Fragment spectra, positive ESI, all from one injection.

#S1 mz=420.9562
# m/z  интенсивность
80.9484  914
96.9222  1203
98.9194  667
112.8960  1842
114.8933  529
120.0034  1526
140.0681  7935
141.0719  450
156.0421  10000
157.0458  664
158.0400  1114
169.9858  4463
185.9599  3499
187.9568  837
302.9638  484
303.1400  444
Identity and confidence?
No confident match or formula. RT 40 s.

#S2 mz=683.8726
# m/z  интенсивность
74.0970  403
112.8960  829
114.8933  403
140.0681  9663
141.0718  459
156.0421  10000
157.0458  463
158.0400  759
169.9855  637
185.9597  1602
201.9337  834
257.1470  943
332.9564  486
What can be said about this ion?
Not annotated. RT 44 s.

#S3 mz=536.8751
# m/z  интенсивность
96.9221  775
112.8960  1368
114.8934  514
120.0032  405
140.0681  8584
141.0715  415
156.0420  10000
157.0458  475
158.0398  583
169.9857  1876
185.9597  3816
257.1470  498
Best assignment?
Unassigned. RT 41 s.

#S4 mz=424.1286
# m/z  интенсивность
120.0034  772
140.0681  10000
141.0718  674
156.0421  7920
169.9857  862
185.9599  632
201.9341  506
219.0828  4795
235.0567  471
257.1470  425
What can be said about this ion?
No annotation. RT 46 s.

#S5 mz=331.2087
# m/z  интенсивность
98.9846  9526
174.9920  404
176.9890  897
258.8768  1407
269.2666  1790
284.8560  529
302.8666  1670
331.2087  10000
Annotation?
Ion C15H32NaO6+, likely [M+Na]+ of C15H32O6; structure open. Class: Organooxygen compounds. This ion alone may not settle the call. Confidence 0.93. RT 27 s.

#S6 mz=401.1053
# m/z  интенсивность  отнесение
127.0325  8574  C5H7N2S+
128.0408  815
156.0588  945  C6H10N3S+
168.0766  10000  C7H10N3O2+
170.0923  1522  C7H12N3O2+
200.0483  515
201.0565  2460
202.0643  4500  C7H12N3O2S+
234.0363  2539  C7H12N3O2S2+
401.1057  6646  precursor
Which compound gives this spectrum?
Ion C14H21N6O4S2+, likely [M+H]+ of C14H20N6O4S2; structure open. Class: Carboxylic acids and derivatives. Confidence 0.95. RT 63 s.
Possible structures for C14H20N6O4S2 [M+H]+ (probability): ovothiol A disulfide, Cn1cnc(SSc2ncn(C)c2CC(N)C(=O)O)c1CC(N)C(=O)O, p=44%; Cn1cnc(CC(N)C(=O)O)c1SSc1c(CC(N)C(=O)O)ncn1C, p=14%; none of these, p=42%

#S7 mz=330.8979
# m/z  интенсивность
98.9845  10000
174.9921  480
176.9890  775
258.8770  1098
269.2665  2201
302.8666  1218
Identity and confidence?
Unassigned. RT 30 s.

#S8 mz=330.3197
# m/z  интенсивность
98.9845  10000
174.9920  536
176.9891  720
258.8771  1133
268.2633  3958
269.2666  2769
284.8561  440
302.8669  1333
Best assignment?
Unknown. RT 34 s.

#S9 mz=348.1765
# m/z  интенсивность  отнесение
70.0657  5767  C4H8N+
72.0813  3970  C4H10N+
74.0606  2927  C3H8NO+
84.0812  5337  C5H10N+
86.0969  5146  C5H12N+
102.0553  2805  C4H8NO2+
118.0865  2678  C5H12NO2+
120.0657  3872  C4H10NO3+
129.1023  8281  C6H13N2O+
133.0607  3704  C4H9N2O3+
173.1285  5400  C8H17N2O2+
183.1128  3135  C9H15N2O2+
184.1696  2700  C11H22NO+
189.0868  2808  C7H13N2O4+
201.1233  10000  C9H17N2O3+
258.0294  4038
285.0168  5063
313.0117  3904
Which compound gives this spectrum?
Ion C14H26N3O7+, likely [M+H]+ of C14H25N3O7; structure open. Class: Polypeptides. Confidence 1.00. RT 59 s.

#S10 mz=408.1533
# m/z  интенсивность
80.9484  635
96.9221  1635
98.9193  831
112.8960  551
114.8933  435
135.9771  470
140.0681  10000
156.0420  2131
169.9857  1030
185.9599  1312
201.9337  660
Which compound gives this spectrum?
No confident match or formula. RT 37 s.

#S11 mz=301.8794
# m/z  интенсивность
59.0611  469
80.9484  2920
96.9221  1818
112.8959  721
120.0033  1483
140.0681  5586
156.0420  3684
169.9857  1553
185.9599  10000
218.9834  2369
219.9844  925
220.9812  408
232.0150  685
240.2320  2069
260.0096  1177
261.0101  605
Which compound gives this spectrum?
No annotation. RT 43 s.

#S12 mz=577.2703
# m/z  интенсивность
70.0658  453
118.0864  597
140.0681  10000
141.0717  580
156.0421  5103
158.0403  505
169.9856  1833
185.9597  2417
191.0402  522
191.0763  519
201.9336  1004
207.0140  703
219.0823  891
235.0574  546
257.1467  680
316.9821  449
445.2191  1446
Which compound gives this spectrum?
Not annotated. RT 47 s.

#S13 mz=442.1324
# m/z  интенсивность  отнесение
59.0611  4253  C2H7N2+
70.0658  486  C4H8N+
71.0610  1028  C3H7N2+
127.0325  3442  C5H7N2S+
139.0323  1572  C6H7N2S+
140.0404  1028  C6H8N2S+•
156.0589  2161  C6H10N3S+
166.0434  1099  C7H8N3S+
168.0765  739  C7H10N3O2+
175.1191  555  C6H15N4O2+
197.0856  10000
198.0921  752
202.0645  3738  C7H12N3O2S+
241.0755  1189  C9H13N4O2S+
295.0482  493
340.0891  583
Best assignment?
Composition C16H24N7O4S2+; not identified further. This ion alone may not settle the call. Confidence 0.93. RT 57 s.

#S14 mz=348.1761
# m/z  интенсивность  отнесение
70.0657  4917  C4H8N+
72.0814  4006  C4H10N+
74.0605  2856  C3H8NO+
84.0812  5205  C5H10N+
86.0969  5200  C5H12N+
102.0552  2742  C4H8NO2+
120.0657  3455  C4H10NO3+
129.1023  7139  C6H13N2O+
133.0608  4045  C4H9N2O3+
148.0604  2260  C5H10NO4+
173.1284  5288  C8H17N2O2+
183.1126  3213  C9H15N2O2+
187.1436  2578
189.0865  3435
201.1232  10000  C9H17N2O3+
258.0293  3999
285.0164  4114
313.0112  3284
Annotation?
Ion C14H26N3O7+, likely [M+H]+ of C14H25N3O7; structure open. Class: Polypeptides. Confidence 1.00. RT 65 s.

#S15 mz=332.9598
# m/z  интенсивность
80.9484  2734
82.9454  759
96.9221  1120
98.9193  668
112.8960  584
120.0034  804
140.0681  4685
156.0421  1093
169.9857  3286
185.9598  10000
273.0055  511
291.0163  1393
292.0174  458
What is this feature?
No annotation. RT 37 s.

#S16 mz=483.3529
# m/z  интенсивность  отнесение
57.0343  1021  C3H5O+
59.0499  10000  C3H7O+
101.0602  1648
117.0911  2805  C6H13O2+
Best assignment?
Putatively PPG (8) (C24H50O9, [M+H]+): CC(O)COC(C)COC(C)COC(C)COC(C)COC(C)COC(C)COC(C)CO. Class: Organic oxygen compounds / Organooxygen compounds. RT 31 s.

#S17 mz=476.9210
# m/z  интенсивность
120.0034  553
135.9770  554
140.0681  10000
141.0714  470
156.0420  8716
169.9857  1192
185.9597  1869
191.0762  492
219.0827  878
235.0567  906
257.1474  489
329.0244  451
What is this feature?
Unknown. RT 46 s.

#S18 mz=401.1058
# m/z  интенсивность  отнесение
127.0324  7959  C5H7N2S+
128.0408  731
156.0588  988  C6H10N3S+
168.0766  10000  C7H10N3O2+
170.0923  1520  C7H12N3O2+
200.0489  596  C7H10N3O2S+
201.0564  2559
202.0643  4470  C7H12N3O2S+
234.0363  2454
401.1056  6484  precursor
Annotation?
Ion C14H21N6O4S2+, likely [M+H]+ of C14H20N6O4S2; structure open. Class: Carboxylic acids and derivatives. Confidence 0.95. RT 58 s.
Possible structures for C14H20N6O4S2 [M+H]+ (probability): ovothiol A disulfide, Cn1cnc(SSc2ncn(C)c2CC(N)C(=O)O)c1CC(N)C(=O)O, p=44%; Cn1cnc(CC(N)C(=O)O)c1SSc1c(CC(N)C(=O)O)ncn1C, p=14%; none of these, p=42%

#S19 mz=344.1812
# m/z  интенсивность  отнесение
70.0658  10000  C4H8N+
72.0814  1256  C4H10N+
84.0813  1708  C5H10N+
86.0969  1985  C5H12N+
87.0557  484  C3H7N2O+
116.0708  6411  C5H10NO2+
129.1022  1437  C6H13N2O+
148.0604  975  C5H10NO4+
169.1334  945  C9H17N2O+
183.1492  1158  C10H19N2O+
185.0917  890  C8H13N2O3+
201.1233  3408  C9H17N2O3+
202.0643  556
229.1545  4302  C11H21N2O3+
230.1583  967
231.0975  763  C9H15N2O5+
264.9972  709
282.2432  532
Which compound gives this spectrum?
Ion C15H26N3O6+, likely [M+H]+ of C15H25N3O6; structure open. Confidence 0.91. RT 55 s.

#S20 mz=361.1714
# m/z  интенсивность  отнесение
70.0658  3745  C4H8N+
72.0814  4609  C4H10N+
84.0813  4685  C5H10N+
86.0969  10000  C5H12N+
118.0864  2144  C5H12NO2+
129.1023  7476  C6H13N2O+
133.0608  3330  C4H9N2O3+
147.1127  2700  C6H15N2O2+
175.1193  1965  C6H15N4O2+
185.1649  1792  C10H21N2O+
187.1076  2043  C8H15N2O3+
200.1393  2172  C9H18N3O2+
201.1232  3696  C9H17N2O3+
251.0013  2737
278.9961  5688
297.0065  7729
315.1334  2018
325.0015  7705
Which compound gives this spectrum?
Ion C14H25N4O7+, likely [M+H]+ of C14H24N4O7; structure open. Class: Polypeptides. Confidence 0.96. RT 57 s.

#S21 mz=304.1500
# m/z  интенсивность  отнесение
59.0612  2231  C2H7N2+
70.0657  6804  C4H8N+
72.0814  9079  C4H10N+
84.0449  2145  C4H6NO+
84.0813  5948  C5H10N+
86.0969  6729  C5H12N+
116.0708  3102  C5H10NO2+
118.0865  2824  C5H12NO2+
127.0326  4194
129.1024  6039  C6H13N2O+
143.1179  10000  C7H15N2O+
175.1194  8132
183.1127  3670  C9H15N2O2+
187.1076  5980  C8H15N2O3+
201.1234  9336  C9H17N2O3+
242.2386  4874
259.8589  1832
287.1345  2976
What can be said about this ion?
Ion C12H22N3O6+, likely [M+H]+ of C12H21N3O6; structure open. Confidence 1.00. RT 67 s.

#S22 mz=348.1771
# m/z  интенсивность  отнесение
70.0657  4873  C4H8N+
72.0814  4009  C4H10N+
84.0813  5654  C5H10N+
86.0969  5913  C5H12N+
102.0553  2474  C4H8NO2+
120.0657  4211  C4H10NO3+
129.1023  10000  C6H13N2O+
133.0607  2971  C4H9N2O3+
147.1127  3057  C6H15N2O2+
173.1284  7231  C8H17N2O2+
175.1190  2668
183.1127  3809  C9H15N2O2+
187.1439  3313  C9H19N2O2+
189.0869  2749  C7H13N2O4+
201.1233  8315  C9H17N2O3+
258.0296  2830
285.0170  3594
313.0117  2693
Annotation?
Ion C14H26N3O7+, likely [M+H]+ of C14H25N3O7; structure open. Class: Polypeptides. Confidence 1.00. RT 54 s.

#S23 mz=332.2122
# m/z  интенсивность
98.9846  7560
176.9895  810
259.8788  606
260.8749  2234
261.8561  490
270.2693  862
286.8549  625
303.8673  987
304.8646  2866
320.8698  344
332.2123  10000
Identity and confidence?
Not annotated. RT 31 s.

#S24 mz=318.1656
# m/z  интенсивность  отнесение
70.0658  2385  C4H8N+
72.0814  3120  C4H10N+
84.0813  2654  C5H10N+
86.0969  5942  C5H12N+
116.0708  1416  C5H10NO2+
118.0864  1532  C5H12NO2+
129.1023  3887  C6H13N2O+
133.0608  6001  C4H9N2O3+
141.0658  2524  C6H9N2O2+
143.1179  2549  C7H15N2O+
157.1336  1482  C8H17N2O+
159.0765  3489  C6H11N2O3+
183.1128  1895  C9H15N2O2+
187.0713  2135  C7H11N2O4+
201.1233  10000  C9H17N2O3+
254.0689  1335
272.0790  1343
300.0746  2384
Identity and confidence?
Ion C13H24N3O6+, likely [M+H]+ of C13H23N3O6; structure open. Confidence 0.95. RT 59 s.

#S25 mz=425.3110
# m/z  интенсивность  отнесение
57.0344  689  C3H5O+
59.0499  10000  C3H7O+
101.0601  1247
117.0913  1960  C6H13O2+
266.2479  427
Annotation?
Level 2: PPG (7) | C21H44O8 | [M+H]+ | CC(O)COC(C)COC(C)COC(C)COC(C)COC(C)COC(C)CO Regioisomers cannot be ruled out by MS2. Compound class: Organic oxygen compounds / Organooxygen compounds. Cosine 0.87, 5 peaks. RT 27 s.

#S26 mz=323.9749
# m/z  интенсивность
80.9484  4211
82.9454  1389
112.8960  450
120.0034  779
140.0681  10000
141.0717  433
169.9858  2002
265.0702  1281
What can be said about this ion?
Unknown. RT 42 s.

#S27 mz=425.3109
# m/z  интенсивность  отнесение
57.0344  720  C3H5O+
59.0500  10000  C3H7O+
101.0600  1039
117.0913  1965  C6H13O2+
What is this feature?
[M+H]+ of PPG (7) (C21H44O8); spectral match. CC(O)COC(C)COC(C)COC(C)COC(C)COC(C)COC(C)CO Regioisomers cannot be ruled out by MS2. Class: Organooxygen compounds. RT 33 s.

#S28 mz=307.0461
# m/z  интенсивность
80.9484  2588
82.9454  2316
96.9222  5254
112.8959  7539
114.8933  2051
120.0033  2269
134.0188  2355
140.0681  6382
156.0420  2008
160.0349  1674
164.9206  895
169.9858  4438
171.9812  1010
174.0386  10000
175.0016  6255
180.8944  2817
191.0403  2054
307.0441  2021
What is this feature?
Unassigned. RT 36 s.

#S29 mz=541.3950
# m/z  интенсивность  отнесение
57.0343  479  C3H5O+
59.0499  10000  C3H7O+
99.0445  645  C5H7O2+
101.0599  1785  C5H9O2+
117.0912  2183  C6H13O2+
520.4656  516
Best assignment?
[M+H]+ of C27H56O10: PPG (9), CC(O)COC(C)COC(C)COC(C)COC(C)COC(C)COC(C)COC(C)COC(C)CO, or an isomer much like it. Class: Organooxygen compounds. Confidence 0.92. RT 25 s.
Possible structures for C27H56O10 [M+H]+ (probability): PPG (9), CC(O)COC(C)COC(C)COC(C)COC(C)COC(C)COC(C)COC(C)COC(C)CO, p=46%; none of these, p=54%

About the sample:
Organism: Bathymodiolus azoricus
Mass spectrometer: Q Exactive
Preparation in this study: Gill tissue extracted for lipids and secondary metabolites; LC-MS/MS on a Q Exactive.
Sample metadata: material: gill tissue
Study: Bathymodiolus comp
MassIVE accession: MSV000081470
